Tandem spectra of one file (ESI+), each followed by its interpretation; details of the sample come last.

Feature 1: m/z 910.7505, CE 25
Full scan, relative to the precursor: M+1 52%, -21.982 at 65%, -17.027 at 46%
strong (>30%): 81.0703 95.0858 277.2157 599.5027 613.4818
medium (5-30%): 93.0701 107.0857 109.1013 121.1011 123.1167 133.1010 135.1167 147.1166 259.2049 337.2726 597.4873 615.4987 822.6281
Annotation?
Best ion formula, uncertain: C57H100NO7+. Observed at 820 s.
Peaks:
- 615.4987 C39H67O5+
- 613.4818 C39H65O5+
- 599.5027 C39H67O4+
- 597.4873 C39H65O4+
- 277.2157 C18H29O2+
- 259.2049 C18H27O+
- 147.1166 C11H15+
- 135.1167 C10H15+
- 133.1010 C10H13+
- 123.1167 C9H15+
- 121.1011 C9H13+
- 109.1013 C8H13+
- 107.0857 C8H11+
- 95.0858 C7H11+
- 93.0701 C7H9+
- 81.0703 C6H9+

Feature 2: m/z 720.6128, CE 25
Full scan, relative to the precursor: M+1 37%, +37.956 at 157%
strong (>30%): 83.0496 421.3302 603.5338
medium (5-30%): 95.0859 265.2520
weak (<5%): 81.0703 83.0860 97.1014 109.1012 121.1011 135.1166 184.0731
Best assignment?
C44H82NO6+; most likely C44H78O6 as [M+NH4]+. No structure assigned. Class: Glycerolipids. Observed at 822 s.
Peaks:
- 603.5338 C39H71O4+
- 421.3302 C26H45O4+
- 265.2520 C18H33O+
- 95.0859 C7H11+
- 83.0496 C5H7O+

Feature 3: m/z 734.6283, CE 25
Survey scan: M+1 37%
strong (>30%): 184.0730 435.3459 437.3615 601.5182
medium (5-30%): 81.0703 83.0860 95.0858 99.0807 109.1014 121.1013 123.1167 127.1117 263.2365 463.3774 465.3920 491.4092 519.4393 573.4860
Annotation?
[M+NH4]+ of TG 42:3, C45H80O6 (rule-based lipid annotation). Only the total of carbons and double bonds is known. Observed at 817 s.
Peaks:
- 601.5182 C39H69O4+
- 491.4092 C31H55O4+
- 463.3774 C29H51O4+
- 437.3615 C27H49O4+
- 435.3459 C27H47O4+
- 263.2365 C18H31O+
- 127.1117 C8H15O+
- 123.1167 C9H15+
- 121.1013 C9H13+
- 109.1014 C8H13+
- 99.0807 C6H11O+
- 95.0858 C7H11+
- 83.0860 C6H11+
- 81.0703 C6H9+

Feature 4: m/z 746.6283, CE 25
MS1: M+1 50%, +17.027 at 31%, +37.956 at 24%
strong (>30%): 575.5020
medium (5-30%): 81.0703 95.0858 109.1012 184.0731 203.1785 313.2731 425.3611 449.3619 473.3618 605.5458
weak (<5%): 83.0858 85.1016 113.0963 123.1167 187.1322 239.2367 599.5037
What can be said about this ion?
[M+NH4]+ of TG 43:4, C46H80O6 (rule-based lipid annotation). Sum composition; the individual chains are not resolved. Observed at 822 s.
Peaks:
- 575.5020 C37H67O4+
- 473.3618 C30H49O4+
- 449.3619 C28H49O4+
- 313.2731 C19H37O3+
- 239.2367 C16H31O+
- 187.1322 C10H19O3+
- 123.1167 C9H15+
- 109.1012 C8H13+
- 95.0858 C7H11+
- 85.1016 C6H13+
- 83.0858 C6H11+
- 81.0703 C6H9+

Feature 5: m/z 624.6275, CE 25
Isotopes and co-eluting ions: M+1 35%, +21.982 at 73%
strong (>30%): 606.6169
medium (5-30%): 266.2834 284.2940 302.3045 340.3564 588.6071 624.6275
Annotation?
[M+H]+ of Cer 40:0;O2, C40H81NO3; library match, given at the level the spectrum supports. Sum composition; the individual chains are not resolved. Observed at 819 s.
Peaks:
- 624.6275 precursor
- 606.6169 C40H80NO2+
- 588.6071 C40H78NO+
- 340.3564 C22H46NO+
- 302.3045 C18H40NO2+

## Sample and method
Instrument: Thermo Q Exactive Plus Orbitrap
Run type: pooled QC
Method: positive mode, reversed phase C18
Sample: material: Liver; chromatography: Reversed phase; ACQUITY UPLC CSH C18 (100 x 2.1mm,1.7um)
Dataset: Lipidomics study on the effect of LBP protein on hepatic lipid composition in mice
